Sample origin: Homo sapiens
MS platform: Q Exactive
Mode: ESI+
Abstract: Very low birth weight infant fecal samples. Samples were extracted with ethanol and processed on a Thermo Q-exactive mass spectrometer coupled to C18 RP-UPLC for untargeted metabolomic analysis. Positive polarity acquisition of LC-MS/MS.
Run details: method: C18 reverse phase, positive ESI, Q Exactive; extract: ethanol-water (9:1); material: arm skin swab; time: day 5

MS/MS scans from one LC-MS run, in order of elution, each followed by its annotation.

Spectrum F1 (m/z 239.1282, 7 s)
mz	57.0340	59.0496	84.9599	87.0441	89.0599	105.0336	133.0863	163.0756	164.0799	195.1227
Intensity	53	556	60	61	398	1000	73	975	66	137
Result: C13H19O4+; most likely C13H18O4 as [M+H]+. No structure assigned.
Chance of each structure for C13H18O4 [M+H]+: 2-[2-(2-methoxyethoxy)ethoxy]-1-phenylethanone, COCCOCCOCC(=O)c1ccccc1 0.14; 1-(2-hydroxypropoxy)propan-2-yl benzoate, CC(O)COCC(C)OC(=O)c1ccccc1 0.09; none of these 0.77
Peaks: 57.0340 C3H5O+; 59.0496 C3H7O+; 87.0441 C4H7O2+; 89.0599 C4H9O2+; 105.0336 C7H5O+; 133.0863 C6H13O3+; 163.0756 C10H11O2+ (loss of C3H8O2)

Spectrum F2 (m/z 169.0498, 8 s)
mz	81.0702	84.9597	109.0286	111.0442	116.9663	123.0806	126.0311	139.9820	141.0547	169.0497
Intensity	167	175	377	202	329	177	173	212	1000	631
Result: C8H9O4+; most likely C8H8O4 as [M+H]+. No structure assigned.
Chance of each structure for C8H8O4 [M+H]+: 2,6-Dimethoxyquinone, COC1=CC(=O)C=C(OC)C1=O 0.17; 2,5-Dimethoxy-1,4-benzoquinone, COC1=CC(=O)C(OC)=CC1=O 0.10; 4,5-dimethoxycyclohexa-3,5-diene-1,2-dione, COC1=CC(=O)C(=O)C=C1OC 0.04; 3,5-dimethoxycyclohexa-3,5-diene-1,2-dione, COC1=CC(=O)C(=O)C(OC)=C1 0.04; 2,3-Dimethoxy-1,4-benzoquinone, COC1=C(OC)C(=O)C=CC1=O 0.03; none of these 0.62
Peaks: 81.0702 C6H9+ (loss of C2O4); 109.0286 C6H5O2+ (loss of C2H4O2); 111.0442 C6H7O2+ (loss of C2H2O2); 126.0311 C6H6O3+•; 141.0547 C7H9O3+ (loss of CO); 169.0497 C8H9O4+ precursor

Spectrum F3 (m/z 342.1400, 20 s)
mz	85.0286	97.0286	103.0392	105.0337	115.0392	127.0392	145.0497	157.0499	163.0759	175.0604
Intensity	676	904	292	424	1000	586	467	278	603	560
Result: C12H24NO10+; most likely C12H20O10 as [M+NH4]+. No structure assigned.
Peaks: 85.0286 C4H5O2+; 97.0286 C5H5O2+; 103.0392 C4H7O3+; 105.0337 C7H5O+; 115.0392 C5H7O3+; 127.0392 C6H7O3+; 145.0497 C6H9O4+; 157.0499 C7H9O4+; 163.0759 C10H11O2+; 175.0604 C7H11O5+

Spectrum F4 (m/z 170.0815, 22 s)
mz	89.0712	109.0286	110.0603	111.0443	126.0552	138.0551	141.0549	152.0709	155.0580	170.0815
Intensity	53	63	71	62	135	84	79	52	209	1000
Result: Composition C8H12NO3+; not identified further.
Peaks: 109.0286 C6H5O2+ (loss of C2H7NO); 110.0603 C6H8NO+ (loss of C2H4O2); 111.0443 C6H7O2+ (loss of C2H5NO); 126.0552 C6H8NO2+ (loss of C2H4O); 138.0551 C7H8NO2+ (loss of CH4O); 141.0549 C7H9O3+ (loss of CH3N); 152.0709 C8H10NO2+ (loss of H2O); 155.0580 C7H9NO3+•; 170.0815 C8H12NO3+ precursor

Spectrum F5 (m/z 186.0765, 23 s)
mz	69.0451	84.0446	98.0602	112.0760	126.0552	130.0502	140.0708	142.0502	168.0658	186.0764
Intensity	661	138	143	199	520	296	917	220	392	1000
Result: Composition C8H12NO4+; not identified further.
Peaks: 84.0446 C4H6NO+; 98.0602 C5H8NO+ (loss of C3H4O3); 112.0760 C6H10NO+ (loss of C2H2O3); 126.0552 C6H8NO2+ (loss of C2H4O2); 130.0502 C5H8NO3+ (loss of C3H4O); 140.0708 C7H10NO2+ (loss of CH2O2); 142.0502 C6H8NO3+ (loss of C2H4O); 168.0658 C8H10NO3+ (loss of H2O); 186.0764 C8H12NO4+ precursor

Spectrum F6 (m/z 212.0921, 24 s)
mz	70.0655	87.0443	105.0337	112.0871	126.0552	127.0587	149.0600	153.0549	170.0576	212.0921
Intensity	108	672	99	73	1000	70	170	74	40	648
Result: Composition C10H14NO4+; not identified further.
Chance of each structure for C10H13NO4 [M+H]+: 4-(3-hydroxy-2-methyl-4-oxo-1-pyridinyl)butanoic acid, Cc1c(O)c(=O)ccn1CCCC(=O)O 0.27; none of these 0.73
Peaks: 70.0655 C4H8N+; 87.0443 C4H7O2+; 105.0337 C7H5O+; 126.0552 C6H8NO2+ (loss of C4H6O2); 149.0600 C9H9O2+ (loss of CH5NO2); 153.0549 C8H9O3+ (loss of C2H5NO); 212.0921 C10H14NO4+ precursor

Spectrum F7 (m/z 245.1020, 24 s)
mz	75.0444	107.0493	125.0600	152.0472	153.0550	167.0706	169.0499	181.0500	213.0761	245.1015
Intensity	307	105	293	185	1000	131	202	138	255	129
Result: C11H17O6+; most likely C11H16O6 as [M+H]+. No structure assigned.
Peaks: 75.0444 C3H7O2+; 107.0493 C7H7O+; 125.0600 C7H9O2+; 152.0472 C8H8O3+•; 153.0550 C8H9O3+ (loss of C3H8O3); 167.0706 C9H11O3+ (loss of C2H6O3); 169.0499 C8H9O4+ (loss of C3H8O2); 181.0500 C9H9O4+ (loss of C2H8O2); 213.0761 C10H13O5+ (loss of CH4O); 245.1015 C11H17O6+ precursor

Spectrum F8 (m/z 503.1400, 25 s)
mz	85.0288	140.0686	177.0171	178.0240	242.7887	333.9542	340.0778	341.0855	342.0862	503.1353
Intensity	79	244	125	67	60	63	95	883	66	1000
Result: C19H28NaO14+; most likely C19H28O14 as [M+Na]+. No structure assigned.
Chance of each structure for C19H28O14 [M+Na]+: COc1cc(O)cc(OC2OC(CO)C(O)C(O)C2O)c1OC1OC(CO)C(O)C(O)C1O (in silico) 0.11; COc1c(OC2OC(CO)C(O)C(O)C2O)ccc(OC2OC(CO)C(O)C(O)C2O)c1O (in silico) 0.04; COc1cc(OC2OC(CO)C(O)C(O)C2O)cc(O)c1OC1OC(CO)C(O)C(O)C1O (in silico) 0.04; none of these 0.81
Peaks: 85.0288 C4H5O2+; 177.0171 C7H6NaO4+; 340.0778 C13H17NaO9+•; 341.0855 C13H18NaO9+; 503.1353 C19H28NaO14+ precursor

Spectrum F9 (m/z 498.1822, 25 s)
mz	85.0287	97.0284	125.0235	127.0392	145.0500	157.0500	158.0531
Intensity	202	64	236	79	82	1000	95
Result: C19H32NO14+; most likely C19H28O14 as [M+NH4]+. No structure assigned.
Chance of each structure for C19H28O14 [M+NH4]+: COc1cc(OC2OC(COC3OC(CO)C(O)C(O)C3O)C(O)C(O)C2O)cc(O)c1O (in silico) 0.09; COc1c(O)cc(OC2OC(COC3OC(CO)C(O)C(O)C3O)C(O)C(O)C2O)cc1O (in silico) 0.04; none of these 0.87
Peaks: 85.0287 C4H5O2+; 97.0284 C5H5O2+; 125.0235 C6H5O3+; 127.0392 C6H7O3+; 145.0500 C6H9O4+; 157.0500 C7H9O4+

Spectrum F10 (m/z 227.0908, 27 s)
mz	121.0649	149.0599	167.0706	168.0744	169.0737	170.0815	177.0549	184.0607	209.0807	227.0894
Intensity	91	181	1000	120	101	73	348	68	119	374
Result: C11H15O5+; most likely C11H14O5 as [M+H]+. No structure assigned.
Peaks: 121.0649 C8H9O+; 149.0599 C9H9O2+ (loss of C2H6O3); 167.0706 C9H11O3+ (loss of C2H4O2); 177.0549 C10H9O3+ (loss of CH6O2); 209.0807 C11H13O4+ (loss of H2O); 227.0894 C11H15O5+ precursor

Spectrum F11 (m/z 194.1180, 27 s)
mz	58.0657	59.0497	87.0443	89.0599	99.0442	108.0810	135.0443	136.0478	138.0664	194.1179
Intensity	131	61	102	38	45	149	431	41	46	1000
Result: Composition C11H16NO2+; not identified further.
Peaks: 58.0657 C3H8N+; 59.0497 C3H7O+; 87.0443 C4H7O2+; 99.0442 C5H7O2+ (loss of C6H9N); 108.0810 C7H10N+ (loss of C4H6O2); 135.0443 C8H7O2+ (loss of C3H9N); 194.1179 C11H16NO2+ precursor

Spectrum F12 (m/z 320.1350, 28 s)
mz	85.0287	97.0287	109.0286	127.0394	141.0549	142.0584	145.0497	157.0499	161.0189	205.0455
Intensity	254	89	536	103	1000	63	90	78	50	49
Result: C13H22NO8+; most likely C13H18O8 as [M+NH4]+. No structure assigned.
Chance of each structure for C13H18O8 [M+NH4]+: Methoxybenzenediol + O-Hex, COc1cc(O)ccc1OC1OC(CO)C(O)C(O)C1O 0.26; COc1cc(O)cc(OC2OC(CO)C(O)C(O)C2O)c1 0.13; Tachioside, COc1cc(OC2OC(CO)C(O)C(O)C2O)ccc1O 0.12; COc1ccc(O)c(OC2OC(CO)C(O)C(O)C2O)c1 0.07; COc1c(O)cccc1OC1OC(CO)C(O)C(O)C1O 0.06; none of these 0.36
Peaks: 85.0287 C4H5O2+; 97.0287 C5H5O2+; 109.0286 C6H5O2+; 127.0394 C6H7O3+; 141.0549 C7H9O3+; 145.0497 C6H9O4+; 157.0499 C7H9O4+

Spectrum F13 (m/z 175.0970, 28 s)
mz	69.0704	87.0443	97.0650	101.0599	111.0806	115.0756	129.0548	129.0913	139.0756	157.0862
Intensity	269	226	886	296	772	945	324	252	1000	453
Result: C8H15O4+; most likely C8H14O4 as [M+H]+. No structure assigned.
Peaks: 69.0704 C5H9+; 87.0443 C4H7O2+ (loss of C4H8O2); 97.0650 C6H9O+ (loss of C2H6O3); 101.0599 C5H9O2+ (loss of C3H6O2); 111.0806 C7H11O+ (loss of CH2O2 + H2O); 115.0756 C6H11O2+ (loss of C2H4O2); 129.0548 C6H9O3+ (loss of C2H6O); 129.0913 C7H13O2+ (loss of CH2O2); 139.0756 C8H11O2+ (loss of 2 H2O); 157.0862 C8H13O3+ (loss of H2O)

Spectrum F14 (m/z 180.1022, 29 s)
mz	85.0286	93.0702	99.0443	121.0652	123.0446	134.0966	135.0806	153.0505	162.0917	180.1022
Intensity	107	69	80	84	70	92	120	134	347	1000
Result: Composition C10H14NO2+; not identified further.
Peaks: 85.0286 C4H5O2+ (loss of C6H9N); 93.0702 C7H9+ (loss of C3H5NO2); 99.0443 C5H7O2+ (loss of C5H7N); 121.0652 C8H9O+ (loss of C2H5NO); 123.0446 C7H7O2+ (loss of C3H7N); 134.0966 C9H12N+ (loss of CH2O2); 135.0806 C9H11O+ (loss of CH3NO); 162.0917 C10H12NO+ (loss of H2O); 180.1022 C10H14NO2+ precursor

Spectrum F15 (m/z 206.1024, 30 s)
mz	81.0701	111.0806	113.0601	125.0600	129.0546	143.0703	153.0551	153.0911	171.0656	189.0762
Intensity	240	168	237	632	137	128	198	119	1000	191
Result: C8H16NO5+; most likely C8H12O5 as [M+NH4]+. No structure assigned.
Peaks: 81.0701 C6H9+; 111.0806 C7H11O+ (loss of CH5NO4); 113.0601 C6H9O2+ (loss of C2H7NO3); 125.0600 C7H9O2+ (loss of CH7NO3); 129.0546 C6H9O3+ (loss of C2H7NO2); 143.0703 C7H11O3+ (loss of CH5NO2); 153.0551 C8H9O3+ (loss of 2 H2O + NH3); 171.0656 C8H11O4+ (loss of H2O + NH3); 189.0762 C8H13O5+ (loss of NH3)

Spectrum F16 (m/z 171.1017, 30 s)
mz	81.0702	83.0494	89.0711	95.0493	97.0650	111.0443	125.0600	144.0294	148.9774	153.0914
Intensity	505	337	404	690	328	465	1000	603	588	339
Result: C9H15O3+; most likely C9H14O3 as [M+H]+. No structure assigned.
Peaks: 81.0702 C6H9+ (loss of C3H6O3); 83.0494 C5H7O+ (loss of C4H8O2); 95.0493 C6H7O+ (loss of C3H8O2); 97.0650 C6H9O+ (loss of C3H6O2); 111.0443 C6H7O2+ (loss of C3H8O); 125.0600 C7H9O2+ (loss of C2H6O); 153.0914 C9H13O2+ (loss of H2O)

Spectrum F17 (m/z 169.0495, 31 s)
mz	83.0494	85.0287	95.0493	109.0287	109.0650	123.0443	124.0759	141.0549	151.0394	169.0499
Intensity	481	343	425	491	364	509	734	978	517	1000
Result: Composition C8H9O4+; not identified further.
Chance of each structure for C8H8O4 [M+H]+: Norcantharidin, O=C1OC(=O)C2C3CCC(O3)C12 0.24; 3-(4-methyl-2,5-dioxofuran-3-yl)propanal, CC1=C(CCC=O)C(=O)OC1=O 0.06; 2-hydroxy-5-methoxy-3-methylcyclohexa-2,5-diene-1,4-dione, COC1=CC(=O)C(O)=C(C)C1=O 0.04; none of these 0.66
Peaks: 83.0494 C5H7O+ (loss of C3H2O3); 85.0287 C4H5O2+ (loss of C4H4O2); 95.0493 C6H7O+ (loss of C2H2O3); 109.0287 C6H5O2+ (loss of C2H4O2); 123.0443 C7H7O2+ (loss of CH2O2); 141.0549 C7H9O3+ (loss of CO); 151.0394 C8H7O3+ (loss of H2O); 169.0499 C8H9O4+ precursor

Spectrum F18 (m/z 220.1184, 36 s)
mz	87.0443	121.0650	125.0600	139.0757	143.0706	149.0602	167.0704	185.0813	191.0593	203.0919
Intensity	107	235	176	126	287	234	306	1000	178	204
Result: C9H18NO5+; most likely C9H14O5 as [M+NH4]+. No structure assigned.
Chance of each structure for C9H14O5 [M+NH4]+: 3-hydroxy-4-(6-oxooxan-2-yl)butanoic acid, O=C(O)CC(O)CC1CCCC(=O)O1 0.04; 4-oxononanedioic acid, O=C(O)CCCCC(=O)CCC(=O)O 0.04; O=C(O)CCC1CCC(CC(=O)O)O1 (in silico) 0.03; none of these 0.89
Peaks: 87.0443 C4H7O2+; 121.0650 C8H9O+ (loss of CH9NO4); 125.0600 C7H9O2+ (loss of C2H9NO3); 139.0757 C8H11O2+ (loss of CH7NO3); 143.0706 C7H11O3+ (loss of C2H7NO2); 149.0602 C9H9O2+ (loss of H9NO3); 167.0704 C9H11O3+ (loss of 2 H2O + NH3); 185.0813 C9H13O4+ (loss of H2O + NH3); 203.0919 C9H15O5+ (loss of NH3)

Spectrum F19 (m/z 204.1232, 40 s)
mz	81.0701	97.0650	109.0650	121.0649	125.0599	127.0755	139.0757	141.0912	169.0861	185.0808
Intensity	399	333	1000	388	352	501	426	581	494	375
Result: C9H18NO4+; most likely C9H14O4 as [M+NH4]+. No structure assigned.
Peaks: 81.0701 C6H9+; 97.0650 C6H9O+; 109.0650 C7H9O+ (loss of C2H9NO3); 121.0649 C8H9O+ (loss of CH9NO3); 125.0599 C7H9O2+ (loss of C2H9NO2); 127.0755 C7H11O2+ (loss of C2H7NO2); 139.0757 C8H11O2+ (loss of CH7NO2); 141.0912 C8H13O2+ (loss of CH5NO2); 169.0861 C9H13O3+ (loss of H2O + NH3)

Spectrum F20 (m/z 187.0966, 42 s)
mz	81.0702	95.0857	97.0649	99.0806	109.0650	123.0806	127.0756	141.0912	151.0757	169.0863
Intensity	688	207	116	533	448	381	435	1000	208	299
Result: C9H15O4+; most likely C9H14O4 as [M+H]+. No structure assigned.
Peaks: 81.0702 C6H9+; 95.0857 C7H11+ (loss of C2H4O4); 97.0649 C6H9O+ (loss of C3H6O3); 99.0806 C6H11O+ (loss of C3H4O3); 109.0650 C7H9O+ (loss of C2H6O3); 123.0806 C8H11O+ (loss of CH2O2 + H2O); 127.0756 C7H11O2+ (loss of C2H4O2); 141.0912 C8H13O2+ (loss of CH2O2); 151.0757 C9H11O2+ (loss of 2 H2O); 169.0863 C9H13O3+ (loss of H2O)

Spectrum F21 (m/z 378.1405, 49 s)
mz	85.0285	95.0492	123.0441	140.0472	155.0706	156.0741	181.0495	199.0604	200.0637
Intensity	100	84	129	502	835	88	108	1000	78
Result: [M+NH4]+ of C15H20O10: Glucosyringic acid, COc1cc(C(=O)O)cc(OC)c1OC1OC(CO)C(O)C(O)C1O, or an isomer much like it. Class: Tannins.
Chance of each structure for C15H20O10 [M+NH4]+: Glucosyringic acid, COc1cc(C(=O)O)cc(OC)c1OC1OC(CO)C(O)C(O)C1O 0.40; Benzoic acid + 1O, 2MeO, O-Hex, COc1cc(C(=O)OC2OC(CO)C(O)C(O)C2O)cc(OC)c1O 0.12; none of these 0.48
Peaks: 85.0285 C4H5O2+; 95.0492 C6H7O+; 123.0441 C7H7O2+; 140.0472 C7H8O3+•; 155.0706 C8H11O3+; 181.0495 C9H9O4+; 199.0604 C9H11O5+

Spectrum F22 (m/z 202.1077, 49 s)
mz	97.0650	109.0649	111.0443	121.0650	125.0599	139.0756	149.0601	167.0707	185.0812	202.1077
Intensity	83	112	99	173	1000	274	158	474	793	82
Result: Composition C9H16NO4+; not identified further.
Peaks: 97.0650 C6H9O+; 109.0649 C7H9O+ (loss of C2H7NO3); 111.0443 C6H7O2+ (loss of C3H9NO2); 121.0650 C8H9O+ (loss of CH7NO3); 125.0599 C7H9O2+ (loss of C2H7NO2); 139.0756 C8H11O2+ (loss of CH5NO2); 149.0601 C9H9O2+ (loss of 2 H2O + NH3); 167.0707 C9H11O3+ (loss of H2O + NH3); 185.0812 C9H13O4+ (loss of NH3); 202.1077 C9H16NO4+ precursor

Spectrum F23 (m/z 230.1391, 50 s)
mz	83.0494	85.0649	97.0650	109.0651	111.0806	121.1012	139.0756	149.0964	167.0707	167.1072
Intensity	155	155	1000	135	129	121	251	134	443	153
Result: C11H20NO4+; most likely C11H16O4 as [M+NH4]+. No structure assigned.
Peaks: 83.0494 C5H7O+; 85.0649 C5H9O+; 97.0650 C6H9O+; 109.0651 C7H9O+; 111.0806 C7H11O+; 121.1012 C9H13+; 139.0756 C8H11O2+ (loss of C3H9NO2); 149.0964 C10H13O+ (loss of CH7NO3); 167.0707 C9H11O3+ (loss of C2H9NO); 167.1072 C10H15O2+ (loss of CH5NO2)

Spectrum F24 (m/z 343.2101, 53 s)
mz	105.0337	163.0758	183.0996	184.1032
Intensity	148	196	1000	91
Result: Composition C16H32NaO6+; not identified further.
Peaks: 105.0337 C7H5O+; 163.0758 C10H11O2+; 183.0996 C8H16NaO3+

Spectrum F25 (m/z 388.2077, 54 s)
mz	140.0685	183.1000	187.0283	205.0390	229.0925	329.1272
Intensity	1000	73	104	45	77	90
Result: Not annotated.

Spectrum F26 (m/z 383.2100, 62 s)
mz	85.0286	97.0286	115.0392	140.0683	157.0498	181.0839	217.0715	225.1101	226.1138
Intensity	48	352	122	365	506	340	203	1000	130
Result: Not annotated.

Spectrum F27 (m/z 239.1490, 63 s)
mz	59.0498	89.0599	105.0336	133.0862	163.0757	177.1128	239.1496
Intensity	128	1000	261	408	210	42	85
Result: Composition C10H23O6+; not identified further. May be an in-source fragment.
Peaks: 59.0498 C3H7O+; 89.0599 C4H9O2+; 105.0336 C7H5O+; 133.0862 C6H13O3+; 177.1128 C8H17O4+ (loss of C2H6O2); 239.1496 C10H23O6+ precursor

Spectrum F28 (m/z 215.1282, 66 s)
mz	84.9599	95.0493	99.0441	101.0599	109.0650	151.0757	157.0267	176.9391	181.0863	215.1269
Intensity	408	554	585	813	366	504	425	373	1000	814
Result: C11H19O4+; most likely C11H18O4 as [M+H]+. No structure assigned.
Peaks: 95.0493 C6H7O+; 99.0441 C5H7O2+; 101.0599 C5H9O2+; 109.0650 C7H9O+; 151.0757 C9H11O2+ (loss of C2H8O2); 181.0863 C10H13O3+ (loss of CH6O); 215.1269 C11H19O4+ precursor

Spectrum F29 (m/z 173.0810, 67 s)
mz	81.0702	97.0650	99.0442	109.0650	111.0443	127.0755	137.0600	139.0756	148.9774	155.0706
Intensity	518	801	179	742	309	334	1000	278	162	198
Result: Composition C8H13O4+; not identified further.
Peaks: 81.0702 C6H9+ (loss of C2H4O4); 97.0650 C6H9O+ (loss of C2H4O3); 99.0442 C5H7O2+ (loss of C3H6O2); 109.0650 C7H9O+ (loss of CH2O2 + H2O); 111.0443 C6H7O2+ (loss of C2H6O2); 127.0755 C7H11O2+ (loss of CH2O2); 137.0600 C8H9O2+ (loss of 2 H2O); 155.0706 C8H11O3+ (loss of H2O)

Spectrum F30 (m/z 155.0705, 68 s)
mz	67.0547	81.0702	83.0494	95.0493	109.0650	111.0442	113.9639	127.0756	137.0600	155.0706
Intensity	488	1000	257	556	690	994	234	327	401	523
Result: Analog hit: 2-(hydroxymethyl)benzoic acid | O=C(O)c1ccccc1CO | [M+H]+ | delta +2.0157 | +H2. Ion C8H11O3+, neutral C8H10O3. The link is tentative. Co-elutes with F29, which gives this ion as a fragment: possibly formed in the source.
Peaks: 67.0547 C5H7+ (loss of C3H4O3); 81.0702 C6H9+ (loss of C2H2O3); 83.0494 C5H7O+ (loss of C3H4O2); 95.0493 C6H7O+ (loss of C2H4O2); 109.0650 C7H9O+ (loss of CH2O2); 111.0442 C6H7O2+ (loss of C2H4O); 127.0756 C7H11O2+ (loss of CO); 137.0600 C8H9O2+ (loss of H2O); 155.0706 C8H11O3+ precursor
